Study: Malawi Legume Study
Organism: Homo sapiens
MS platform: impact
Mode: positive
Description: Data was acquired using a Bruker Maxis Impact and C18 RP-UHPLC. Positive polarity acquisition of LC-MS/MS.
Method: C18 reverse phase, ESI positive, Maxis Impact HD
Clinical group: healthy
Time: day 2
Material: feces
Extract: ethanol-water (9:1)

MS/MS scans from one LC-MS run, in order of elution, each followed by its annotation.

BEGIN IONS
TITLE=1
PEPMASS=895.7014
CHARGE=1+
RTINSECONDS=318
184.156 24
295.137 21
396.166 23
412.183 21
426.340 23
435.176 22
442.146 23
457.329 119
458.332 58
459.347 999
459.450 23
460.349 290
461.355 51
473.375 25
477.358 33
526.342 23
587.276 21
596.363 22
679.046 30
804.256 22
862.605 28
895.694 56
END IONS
Ion formula C54H96NaO8+; adduct and structure open. Likely class: Steroids and steroid derivatives. Confidence 1.00.

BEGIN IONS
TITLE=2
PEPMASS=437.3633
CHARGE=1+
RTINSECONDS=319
79.054 91 C6H7+
95.086 124 C7H11+
107.085 155 C8H11+
109.100 84
133.102 136 C10H13+
147.118 165
149.134 132
161.133 154 C12H17+
176.150 83
201.165 117 C15H21+
255.212 250
257.229 129
285.256 91
299.258 144 C18H35O3+
311.285 86
365.323 400
383.331 999 C27H43O+
384.333 235
401.343 450 C27H45O2+
402.347 167
421.345 84
435.337 103
END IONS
Likely formula C27H48O4 ([M+H]+, ion C27H49O4+). Likely class: Steroids and steroid derivatives. Confidence 0.99.

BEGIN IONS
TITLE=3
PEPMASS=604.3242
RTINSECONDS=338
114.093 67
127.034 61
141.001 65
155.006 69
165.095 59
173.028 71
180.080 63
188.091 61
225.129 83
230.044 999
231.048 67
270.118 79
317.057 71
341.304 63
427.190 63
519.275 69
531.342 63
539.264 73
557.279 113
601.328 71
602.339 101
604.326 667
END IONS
No confident match or formula.

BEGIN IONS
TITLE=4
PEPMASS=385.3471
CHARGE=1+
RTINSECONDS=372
85.028 56
121.101 78 C9H13+
130.049 46
131.088 42
147.115 80
157.102 38
163.146 36
173.134 37
187.148 89 C14H19+
199.148 39
201.162 64
205.193 56
215.176 55
241.189 46
254.203 133 C19H26+•
255.210 262 C19H27+
256.223 44
257.227 53 C19H29+
285.260 44
367.337 999 C27H43+
368.339 203
385.345 572 C27H45O+ (precursor)
END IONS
Ion formula C27H45O+; adduct and structure open. Confidence 0.98.

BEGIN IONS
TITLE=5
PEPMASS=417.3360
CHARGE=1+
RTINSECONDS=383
81.070 50 C6H9+
98.107 50
121.100 102 C9H13+
122.028 60
123.084 63
123.114 50
137.059 661 C8H9O2+
138.062 179
153.079 55
163.077 58
177.095 51
189.095 140
207.103 104 C12H15O3+
273.186 65 C18H25O2+
338.179 48
346.050 53
357.236 63
399.321 80
401.311 55
415.180 60
415.330 176
417.336 999 C27H45O3+ (precursor)
END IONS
Ion formula C27H45O3+; adduct and structure open. Confidence 0.95.

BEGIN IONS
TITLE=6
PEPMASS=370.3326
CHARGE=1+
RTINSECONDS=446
83.085 52 C6H11+
85.101 67 C6H13+
86.096 629 C5H12N+
95.078 54
109.098 48
123.026 50
132.102 999 C6H14NO2+
133.996 63
146.062 50
148.005 59
160.081 59
180.179 46
189.127 54 C13H17O+
211.953 72
253.093 57
267.079 57
269.013 48
287.283 61
301.212 72
324.322 83
368.417 70
370.333 246 C22H44NO3+ (precursor)
END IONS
Ion formula C22H44NO3+; adduct and structure open. Confidence 1.00.

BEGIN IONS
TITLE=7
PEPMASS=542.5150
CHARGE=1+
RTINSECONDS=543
81.071 32 C6H9+
95.084 31 C7H11+
110.112 22
200.948 24
251.249 24
252.268 130 C17H34N+
253.272 35
270.280 292 C17H36NO+
271.281 47
272.260 29 C16H34NO2+
288.291 41 C17H38NO2+
296.255 29
306.003 23
506.494 95 C33H64NO2+
507.503 38
523.780 26
524.505 583 C33H66NO3+
525.507 233
526.513 67
539.462 22
540.534 37
542.514 999 C33H68NO4+ (precursor)
END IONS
Likely formula C33H67NO4 ([M+H]+, ion C33H68NO4+). Likely class: Sphingolipids. Confidence 0.96.

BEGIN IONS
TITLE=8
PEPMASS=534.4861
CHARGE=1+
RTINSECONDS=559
100.111 91
169.022 85
184.889 106
195.972 78
237.246 97
262.255 196
264.269 133 C18H34N+
282.278 214 C18H36NO+
348.180 100
357.866 75
392.386 91
423.285 94
465.228 103
466.025 78
494.315 85
531.302 112
531.376 205
531.433 78
531.481 85
532.030 109
532.396 94
534.484 999 C34H64NO3+ (precursor)
END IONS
Fragments are those of a ceramide. Mass fits Cer 34:3;O2, C34H63NO3, as [M+H]+.
